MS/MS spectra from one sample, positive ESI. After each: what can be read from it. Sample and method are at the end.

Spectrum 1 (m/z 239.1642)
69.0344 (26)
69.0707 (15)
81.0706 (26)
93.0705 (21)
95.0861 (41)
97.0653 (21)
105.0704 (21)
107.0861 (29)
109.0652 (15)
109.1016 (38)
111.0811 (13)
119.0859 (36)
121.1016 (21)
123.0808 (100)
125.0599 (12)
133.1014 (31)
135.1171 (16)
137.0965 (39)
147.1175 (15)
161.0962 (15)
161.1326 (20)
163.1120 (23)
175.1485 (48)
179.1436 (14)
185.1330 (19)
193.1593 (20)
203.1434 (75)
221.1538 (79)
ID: Composition C14H23O3+; not identified further. Estimated probability 1.00. RT = 846 s.
Assigned peaks: m/z 69.0344 C4H5O+ loss of C10H18O2; m/z 69.0707 C5H9+ loss of C9H14O3; m/z 81.0706 C6H9+ loss of C8H14O3; m/z 93.0705 C7H9+ loss of C7H14O3; m/z 95.0861 C7H11+ loss of C7H12O3; m/z 97.0653 C6H9O+ loss of C8H14O2; m/z 105.0704 C8H9+ loss of C6H14O3; m/z 107.0861 C8H11+ loss of C6H12O3; m/z 109.0652 C7H9O+ loss of C7H14O2; m/z 109.1016 C8H13+ loss of C6H10O3; m/z 111.0811 C7H11O+ loss of C7H12O2; m/z 119.0859 C9H11+ loss of C5H12O3; m/z 121.1016 C9H13+ loss of C5H10O3; m/z 123.0808 C8H11O+ loss of C6H12O2; m/z 125.0599 C7H9O2+ loss of C7H14O; m/z 133.1014 C10H13+ loss of C4H10O3; m/z 135.1171 C10H15+ loss of C4H8O3; m/z 137.0965 C9H13O+ loss of C5H10O2; m/z 147.1175 C11H15+ loss of C3H8O3; m/z 161.0962 C11H13O+ loss of C3H10O2; m/z 161.1326 C12H17+ loss of C2H6O3; m/z 163.1120 C11H15O+ loss of C3H8O2; m/z 175.1485 C13H19+ loss of CH2O2 + H2O; m/z 179.1436 C12H19O+ loss of C2H4O2; m/z 185.1330 C14H17+ loss of 3 H2O; m/z 193.1593 C13H21O+ loss of CH2O2; m/z 203.1434 C14H19O+ loss of 2 H2O; m/z 221.1538 C14H21O2+ loss of H2O

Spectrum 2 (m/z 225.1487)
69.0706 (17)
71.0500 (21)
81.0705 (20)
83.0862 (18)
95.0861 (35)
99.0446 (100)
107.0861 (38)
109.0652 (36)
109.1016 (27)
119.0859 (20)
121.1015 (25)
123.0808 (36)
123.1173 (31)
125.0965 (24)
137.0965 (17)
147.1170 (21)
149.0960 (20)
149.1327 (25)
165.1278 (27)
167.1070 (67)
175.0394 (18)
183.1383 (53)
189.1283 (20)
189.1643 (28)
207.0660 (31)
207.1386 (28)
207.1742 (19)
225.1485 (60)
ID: Composition C13H21O3+; not identified further. Estimated probability 1.00. RT = 845 s.
Assigned peaks: m/z 69.0706 C5H9+ loss of C8H12O3; m/z 71.0500 C4H7O+ loss of C9H14O2; m/z 81.0705 C6H9+ loss of C7H12O3; m/z 83.0862 C6H11+ loss of C7H10O3; m/z 95.0861 C7H11+ loss of C6H10O3; m/z 99.0446 C5H7O2+ loss of C8H14O; m/z 107.0861 C8H11+ loss of C5H10O3; m/z 109.0652 C7H9O+ loss of C6H12O2; m/z 109.1016 C8H13+ loss of C5H8O3; m/z 119.0859 C9H11+ loss of C4H10O3; m/z 121.1015 C9H13+ loss of C4H8O3; m/z 123.0808 C8H11O+ loss of C5H10O2; m/z 123.1173 C9H15+ loss of C4H6O3; m/z 125.0965 C8H13O+ loss of C5H8O2; m/z 137.0965 C9H13O+ loss of C4H8O2; m/z 147.1170 C11H15+ loss of C2H6O3; m/z 149.0960 C10H13O+ loss of C3H8O2; m/z 149.1327 C11H17+ loss of C2H4O3; m/z 165.1278 C11H17O+ loss of C2H4O2; m/z 167.1070 C10H15O2+ loss of C3H6O; m/z 183.1383 C11H19O2+ loss of C2H2O; m/z 189.1283 C13H17O+ loss of 2 H2O; m/z 207.1386 C13H19O2+ loss of H2O; m/z 225.1485 precursor

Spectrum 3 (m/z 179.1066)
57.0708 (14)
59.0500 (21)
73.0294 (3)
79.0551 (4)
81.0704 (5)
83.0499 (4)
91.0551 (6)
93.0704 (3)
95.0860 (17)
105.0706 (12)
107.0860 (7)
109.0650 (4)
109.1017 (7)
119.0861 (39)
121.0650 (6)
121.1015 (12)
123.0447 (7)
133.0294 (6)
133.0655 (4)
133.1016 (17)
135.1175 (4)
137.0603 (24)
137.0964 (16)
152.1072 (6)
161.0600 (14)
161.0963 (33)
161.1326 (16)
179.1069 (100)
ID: Composition C11H15O2+; not identified further. Estimated probability 1.00. RT = 851 s.
Assigned peaks: m/z 57.0708 C4H9+ loss of C7H6O2; m/z 59.0500 C3H7O+ loss of C8H8O; m/z 73.0294 C3H5O2+ loss of C8H10; m/z 79.0551 C6H7+ loss of C5H8O2; m/z 81.0704 C6H9+ loss of C5H6O2; m/z 83.0499 C5H7O+ loss of C6H8O; m/z 91.0551 C7H7+ loss of C4H8O2; m/z 93.0704 C7H9+ loss of C4H6O2; m/z 95.0860 C7H11+ loss of C4H4O2; m/z 105.0706 C8H9+ loss of C3H6O2; m/z 107.0860 C8H11+ loss of C3H4O2; m/z 109.0650 C7H9O+ loss of C4H6O; m/z 109.1017 C8H13+ loss of C3H2O2; m/z 119.0861 C9H11+ loss of C2H4O2; m/z 121.0650 C8H9O+ loss of C3H6O; m/z 121.1015 C9H13+ loss of C2H2O2; m/z 123.0447 C7H7O2+ loss of C4H8; m/z 133.0655 C9H9O+ loss of C2H6O; m/z 133.1016 C10H13+ loss of CH2O2; m/z 135.1175 C10H15+ loss of CO2; m/z 137.0603 C8H9O2+ loss of C3H6; m/z 137.0964 C9H13O+ loss of C2H2O; m/z 161.0963 C11H13O+ loss of H2O; m/z 179.1069 precursor

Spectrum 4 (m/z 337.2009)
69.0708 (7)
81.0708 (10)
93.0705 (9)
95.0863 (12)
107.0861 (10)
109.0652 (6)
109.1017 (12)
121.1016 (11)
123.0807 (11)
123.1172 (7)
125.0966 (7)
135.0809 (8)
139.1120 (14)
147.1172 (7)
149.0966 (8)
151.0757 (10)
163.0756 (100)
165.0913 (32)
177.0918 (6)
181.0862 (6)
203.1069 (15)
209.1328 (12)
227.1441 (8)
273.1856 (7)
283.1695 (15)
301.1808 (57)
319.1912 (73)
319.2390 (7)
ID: Ion C19H29O5+, likely [M+H]+ of C19H28O5; structure open. Estimated probability 0.97. RT = 851 s.
Assigned peaks: m/z 69.0708 C5H9+; m/z 81.0708 C6H9+; m/z 93.0705 C7H9+; m/z 95.0863 C7H11+; m/z 107.0861 C8H11+; m/z 109.0652 C7H9O+; m/z 109.1017 C8H13+; m/z 121.1016 C9H13+; m/z 123.0807 C8H11O+; m/z 123.1172 C9H15+; m/z 125.0966 C8H13O+; m/z 135.0809 C9H11O+; m/z 139.1120 C9H15O+ loss of C10H14O4; m/z 147.1172 C11H15+ loss of C8H14O5; m/z 149.0966 C10H13O+ loss of C9H16O4; m/z 151.0757 C9H11O2+ loss of C10H18O3; m/z 163.0756 C10H11O2+ loss of C9H18O3; m/z 165.0913 C10H13O2+ loss of C9H16O3; m/z 177.0918 C11H13O2+ loss of C8H16O3; m/z 181.0862 C10H13O3+ loss of C9H16O2; m/z 203.1069 C13H15O2+ loss of C6H14O3; m/z 209.1328 C16H17+ loss of C3H12O5; m/z 227.1441 C16H19O+ loss of C3H10O4; m/z 273.1856 C18H25O2+ loss of CH2O2 + H2O; m/z 283.1695 C19H23O2+ loss of 3 H2O; m/z 301.1808 C19H25O3+ loss of 2 H2O; m/z 319.1912 C19H27O4+ loss of H2O

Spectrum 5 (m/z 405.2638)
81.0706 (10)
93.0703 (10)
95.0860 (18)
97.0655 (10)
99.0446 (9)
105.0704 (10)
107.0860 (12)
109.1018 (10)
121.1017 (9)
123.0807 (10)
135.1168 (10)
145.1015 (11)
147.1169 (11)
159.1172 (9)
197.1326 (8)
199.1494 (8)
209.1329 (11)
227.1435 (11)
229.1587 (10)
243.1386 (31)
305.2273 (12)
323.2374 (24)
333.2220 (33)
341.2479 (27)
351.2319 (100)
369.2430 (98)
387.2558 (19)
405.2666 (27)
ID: Ion C24H37O5+, likely [M+H]+ of C24H36O5; structure open. Likely class: Steroids and steroid derivatives. Estimated probability 0.83. RT = 845 s.
Ranked candidates for C24H36O5 [M+H]+: 12alpha-hydroxy-3,7-diketocholanic acid, CC(CCC(=O)O)C1CCC2C3C(=O)CC4CC(=O)CCC4(C)C3CC(O)C12C 0.15; 3alpha,12alpha-Dihydroxy-6-oxo-5beta-chol-7-en-24-oic Acid, CC(CCC(=O)O)C1CCC2C3=CC(=O)C4CC(O)CCC4(C)C3CC(O)C21C 0.09; 6,7-diketolithocholic acid, CC(CCC(=O)O)C1CCC2C3C(=O)C(=O)C4CC(O)CCC4(C)C3CCC12C 0.04; 3alpha-Hydroxy-1,7-dioxo-5beta-cholan-24-oic Acid, CC(CCC(=O)O)C1CCC2C3C(=O)CC4CC(O)CC(=O)C4(C)C3CCC12C 0.04; 2beta,3beta-Dihydroxy-6-oxo-5alpha-chol-7-en-24-oic acid, CC(CCC(=O)O)C1CCC2C3=CC(=O)C4CC(O)C(O)CC4(C)C3CCC21C 0.03; not listed 0.65
Assigned peaks: m/z 81.0706 C6H9+; m/z 93.0703 C7H9+; m/z 95.0860 C7H11+; m/z 97.0655 C6H9O+; m/z 99.0446 C5H7O2+; m/z 105.0704 C8H9+; m/z 107.0860 C8H11+; m/z 109.1018 C8H13+; m/z 121.1017 C9H13+; m/z 123.0807 C8H11O+; m/z 135.1168 C10H15+; m/z 145.1015 C11H13+; m/z 147.1169 C11H15+; m/z 159.1172 C12H15+; m/z 197.1326 C15H17+; m/z 199.1494 C15H19+; m/z 209.1329 C16H17+ loss of C8H20O5; m/z 227.1435 C16H19O+ loss of C8H18O4; m/z 229.1587 C16H21O+ loss of C8H16O4; m/z 243.1386 C16H19O2+ loss of C8H18O3; m/z 305.2273 C23H29+ loss of CH8O5; m/z 323.2374 C23H31O+ loss of CH6O4; m/z 333.2220 C24H29O+ loss of H8O4; m/z 341.2479 C23H33O2+ loss of CH2O2 + H2O; m/z 351.2319 C24H31O2+ loss of 3 H2O; m/z 369.2430 C24H33O3+ loss of 2 H2O; m/z 387.2558 C24H35O4+ loss of H2O; m/z 405.2666 precursor

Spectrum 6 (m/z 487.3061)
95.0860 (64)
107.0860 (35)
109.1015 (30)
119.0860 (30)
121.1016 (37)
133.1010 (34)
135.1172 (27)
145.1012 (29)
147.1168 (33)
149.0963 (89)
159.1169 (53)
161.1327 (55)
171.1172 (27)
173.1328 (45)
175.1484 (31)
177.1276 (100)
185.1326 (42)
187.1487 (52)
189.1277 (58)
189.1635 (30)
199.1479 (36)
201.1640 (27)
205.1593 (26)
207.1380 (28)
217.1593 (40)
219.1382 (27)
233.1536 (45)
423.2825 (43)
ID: Ion formula probably C29H43O6+. Estimated probability 0.81. RT = 847 s.
Assigned peaks: m/z 95.0860 C7H11+; m/z 107.0860 C8H11+; m/z 109.1015 C8H13+; m/z 119.0860 C9H11+; m/z 121.1016 C9H13+; m/z 133.1010 C10H13+; m/z 135.1172 C10H15+; m/z 145.1012 C11H13+; m/z 147.1168 C11H15+; m/z 149.0963 C10H13O+; m/z 159.1169 C12H15+; m/z 161.1327 C12H17+; m/z 171.1172 C13H15+; m/z 173.1328 C13H17+; m/z 175.1484 C13H19+; m/z 177.1276 C12H17O+; m/z 185.1326 C14H17+; m/z 187.1487 C14H19+; m/z 189.1277 C13H17O+; m/z 189.1635 C14H21+; m/z 199.1479 C15H19+; m/z 201.1640 C15H21+; m/z 205.1593 C14H21O+; m/z 207.1380 C13H19O2+; m/z 217.1593 C15H21O+; m/z 219.1382 C14H19O2+; m/z 233.1536 C15H21O2+

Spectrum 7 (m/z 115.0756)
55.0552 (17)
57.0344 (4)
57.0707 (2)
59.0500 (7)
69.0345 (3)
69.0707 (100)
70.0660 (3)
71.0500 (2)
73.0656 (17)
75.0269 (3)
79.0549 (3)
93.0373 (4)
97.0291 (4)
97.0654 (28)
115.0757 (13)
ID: Composition C6H11O2+; not identified further. Likely class: Lactones. Estimated probability 1.00. RT = 848 s.
Assigned peaks: m/z 55.0552 C4H7+ loss of C2H4O2; m/z 57.0344 C3H5O+ loss of C3H6O; m/z 59.0500 C3H7O+ loss of C3H4O; m/z 69.0707 C5H9+ loss of CH2O2; m/z 73.0656 C4H9O+ loss of C2H2O; m/z 97.0654 C6H9O+ loss of H2O; m/z 115.0757 precursor

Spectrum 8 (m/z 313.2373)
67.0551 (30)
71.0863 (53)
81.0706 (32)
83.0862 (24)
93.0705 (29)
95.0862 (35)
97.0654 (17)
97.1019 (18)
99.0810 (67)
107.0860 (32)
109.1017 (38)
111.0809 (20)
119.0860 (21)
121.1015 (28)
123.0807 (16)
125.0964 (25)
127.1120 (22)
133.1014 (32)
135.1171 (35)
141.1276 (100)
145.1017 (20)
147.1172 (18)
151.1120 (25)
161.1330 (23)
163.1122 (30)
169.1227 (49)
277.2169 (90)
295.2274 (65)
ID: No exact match. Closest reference: FA 18:2;O3 ([M+H-H2O]+ 311.2217), shifted by +2.0157 (+H2). (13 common, 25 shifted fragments) Ion formula C18H33O4+. Probably two more hydrogens (a reduced form); the site is not known. Treat the relationship as a lead only. RT = 851 s.
Assigned peaks: m/z 67.0551 C5H7+; m/z 71.0863 C5H11+; m/z 81.0706 C6H9+; m/z 83.0862 C6H11+; m/z 93.0705 C7H9+; m/z 95.0862 C7H11+; m/z 97.0654 C6H9O+; m/z 97.1019 C7H13+; m/z 99.0810 C6H11O+; m/z 107.0860 C8H11+; m/z 109.1017 C8H13+; m/z 111.0809 C7H11O+; m/z 119.0860 C9H11+ loss of C9H22O4; m/z 121.1015 C9H13+ loss of C9H20O4; m/z 123.0807 C8H11O+ loss of C10H22O3; m/z 125.0964 C8H13O+ loss of C10H20O3; m/z 127.1120 C8H15O+ loss of C10H18O3; m/z 133.1014 C10H13+ loss of C8H20O4; m/z 135.1171 C10H15+ loss of C8H18O4; m/z 145.1017 C11H13+ loss of C7H20O4; m/z 147.1172 C11H15+ loss of C7H18O4; m/z 151.1120 C10H15O+ loss of C8H18O3; m/z 161.1330 C12H17+ loss of C6H16O4; m/z 163.1122 C11H15O+ loss of C7H18O3; m/z 277.2169 C18H29O2+ loss of 2 H2O; m/z 295.2274 C18H31O3+ loss of H2O

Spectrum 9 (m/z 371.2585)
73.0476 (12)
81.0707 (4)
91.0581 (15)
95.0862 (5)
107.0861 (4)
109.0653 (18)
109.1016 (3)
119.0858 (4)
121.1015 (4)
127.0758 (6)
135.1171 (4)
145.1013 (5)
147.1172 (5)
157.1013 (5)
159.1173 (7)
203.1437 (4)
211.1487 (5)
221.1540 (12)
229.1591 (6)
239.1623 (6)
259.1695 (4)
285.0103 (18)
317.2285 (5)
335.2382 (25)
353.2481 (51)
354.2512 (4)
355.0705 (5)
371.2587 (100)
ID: Composition C24H35O3+; not identified further. Likely class: Steroids and steroid derivatives. Possibly formed in the source. Estimated probability 0.99. RT = 849 s.
Assigned peaks: m/z 81.0707 C6H9+; m/z 95.0862 C7H11+; m/z 107.0861 C8H11+; m/z 109.0653 C7H9O+; m/z 109.1016 C8H13+; m/z 119.0858 C9H11+; m/z 121.1015 C9H13+; m/z 127.0758 C7H11O2+; m/z 135.1171 C10H15+; m/z 145.1013 C11H13+; m/z 147.1172 C11H15+; m/z 157.1013 C12H13+; m/z 159.1173 C12H15+; m/z 203.1437 C14H19O+ loss of C10H16O2; m/z 211.1487 C16H19+ loss of C8H16O3; m/z 221.1540 C14H21O2+ loss of C10H14O; m/z 229.1591 C16H21O+ loss of C8H14O2; m/z 259.1695 C17H23O2+ loss of C7H12O; m/z 317.2285 C24H29+ loss of 3 H2O; m/z 335.2382 C24H31O+ loss of 2 H2O; m/z 353.2481 C24H33O2+ loss of H2O; m/z 371.2587 precursor

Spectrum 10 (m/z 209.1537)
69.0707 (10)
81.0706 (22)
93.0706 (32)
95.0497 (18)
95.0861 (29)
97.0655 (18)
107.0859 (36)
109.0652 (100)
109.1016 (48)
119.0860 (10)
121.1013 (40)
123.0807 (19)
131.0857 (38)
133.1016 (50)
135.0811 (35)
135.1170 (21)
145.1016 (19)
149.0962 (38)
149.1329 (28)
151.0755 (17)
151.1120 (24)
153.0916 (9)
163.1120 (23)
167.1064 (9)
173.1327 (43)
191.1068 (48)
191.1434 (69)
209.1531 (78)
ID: Composition C13H21O2+; not identified further. Estimated probability 1.00. RT = 849 s.
Assigned peaks: m/z 69.0707 C5H9+ loss of C8H12O2; m/z 81.0706 C6H9+ loss of C7H12O2; m/z 93.0706 C7H9+ loss of C6H12O2; m/z 95.0497 C6H7O+ loss of C7H14O; m/z 95.0861 C7H11+ loss of C6H10O2; m/z 97.0655 C6H9O+ loss of C7H12O; m/z 107.0859 C8H11+ loss of C5H10O2; m/z 109.0652 C7H9O+ loss of C6H12O; m/z 109.1016 C8H13+ loss of C5H8O2; m/z 119.0860 C9H11+ loss of C4H10O2; m/z 121.1013 C9H13+ loss of C4H8O2; m/z 123.0807 C8H11O+ loss of C5H10O; m/z 131.0857 C10H11+ loss of C3H10O2; m/z 133.1016 C10H13+ loss of C3H8O2; m/z 135.0811 C9H11O+ loss of C4H10O; m/z 135.1170 C10H15+ loss of C3H6O2; m/z 145.1016 C11H13+ loss of C2H8O2; m/z 149.0962 C10H13O+ loss of C3H8O; m/z 149.1329 C11H17+ loss of C2H4O2; m/z 151.0755 C9H11O2+ loss of C4H10; m/z 151.1120 C10H15O+ loss of C3H6O; m/z 153.0916 C9H13O2+ loss of C4H8; m/z 163.1120 C11H15O+ loss of C2H6O; m/z 167.1064 C10H15O2+ loss of C3H6; m/z 173.1327 C13H17+ loss of 2 H2O; m/z 191.1434 C13H19O+ loss of H2O; m/z 209.1531 precursor

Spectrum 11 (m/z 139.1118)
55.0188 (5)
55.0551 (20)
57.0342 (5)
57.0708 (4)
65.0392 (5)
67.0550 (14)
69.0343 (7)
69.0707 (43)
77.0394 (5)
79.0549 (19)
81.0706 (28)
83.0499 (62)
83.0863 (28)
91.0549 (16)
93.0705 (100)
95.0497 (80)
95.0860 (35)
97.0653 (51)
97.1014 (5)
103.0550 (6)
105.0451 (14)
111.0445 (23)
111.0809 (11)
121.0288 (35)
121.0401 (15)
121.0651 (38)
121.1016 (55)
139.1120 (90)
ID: Composition C9H15O+; not identified further. Estimated probability 1.00. RT = 848 s.
Assigned peaks: m/z 55.0188 C3H3O+ loss of C6H12; m/z 55.0551 C4H7+ loss of C5H8O; m/z 57.0342 C3H5O+ loss of C6H10; m/z 57.0708 C4H9+ loss of C5H6O; m/z 65.0392 C5H5+ loss of C4H10O; m/z 67.0550 C5H7+ loss of C4H8O; m/z 69.0343 C4H5O+ loss of C5H10; m/z 69.0707 C5H9+ loss of C4H6O; m/z 77.0394 C6H5+ loss of C3H10O; m/z 79.0549 C6H7+ loss of C3H8O; m/z 81.0706 C6H9+ loss of C3H6O; m/z 83.0499 C5H7O+ loss of C4H8; m/z 83.0863 C6H11+ loss of C3H4O; m/z 91.0549 C7H7+ loss of C2H8O; m/z 93.0705 C7H9+ loss of C2H6O; m/z 95.0497 C6H7O+ loss of C3H8; m/z 95.0860 C7H11+ loss of C2H4O; m/z 97.0653 C6H9O+ loss of C3H6; m/z 97.1014 C7H13+ loss of C2H2O; m/z 111.0809 C7H11O+ loss of C2H4; m/z 121.1016 C9H13+ loss of H2O; m/z 139.1120 precursor

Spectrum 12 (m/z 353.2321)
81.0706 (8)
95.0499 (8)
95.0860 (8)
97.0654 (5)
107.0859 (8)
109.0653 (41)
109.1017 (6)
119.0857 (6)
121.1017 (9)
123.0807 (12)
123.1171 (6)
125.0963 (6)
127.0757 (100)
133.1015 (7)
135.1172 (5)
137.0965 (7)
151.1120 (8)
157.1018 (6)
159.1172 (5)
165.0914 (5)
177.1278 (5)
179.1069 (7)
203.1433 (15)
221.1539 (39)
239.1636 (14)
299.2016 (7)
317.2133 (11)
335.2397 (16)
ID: Composition C20H33O5+; not identified further. Estimated probability 0.97. RT = 847 s.
Assigned peaks: m/z 81.0706 C6H9+; m/z 95.0499 C6H7O+; m/z 95.0860 C7H11+; m/z 97.0654 C6H9O+; m/z 107.0859 C8H11+; m/z 109.0653 C7H9O+; m/z 109.1017 C8H13+; m/z 119.0857 C9H11+; m/z 121.1017 C9H13+; m/z 123.0807 C8H11O+; m/z 123.1171 C9H15+; m/z 125.0963 C8H13O+; m/z 127.0757 C7H11O2+; m/z 133.1015 C10H13+; m/z 135.1172 C10H15+; m/z 137.0965 C9H13O+; m/z 151.1120 C10H15O+; m/z 157.1018 C12H13+ loss of C8H20O5; m/z 159.1172 C12H15+ loss of C8H18O5; m/z 165.0914 C10H13O2+ loss of C10H20O3; m/z 177.1278 C12H17O+ loss of C8H16O4; m/z 179.1069 C11H15O2+ loss of C9H18O3; m/z 203.1433 C14H19O+ loss of C6H14O4; m/z 221.1539 C14H21O2+ loss of C6H12O3; m/z 299.2016 C20H27O2+ loss of 3 H2O; m/z 317.2133 C20H29O3+ loss of 2 H2O

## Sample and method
Organism or sample type: Mus musculus
MS platform: Q-Exactive
Preparation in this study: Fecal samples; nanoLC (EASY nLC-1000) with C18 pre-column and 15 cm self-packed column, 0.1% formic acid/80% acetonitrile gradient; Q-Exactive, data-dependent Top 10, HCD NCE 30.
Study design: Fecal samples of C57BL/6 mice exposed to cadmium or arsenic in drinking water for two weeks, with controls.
Method: nanoLC Q-Exactive positive DDA
Time: 2 weeks exposure
Material: feces
Medium: drinking water
Strain: C57BL/6
Title: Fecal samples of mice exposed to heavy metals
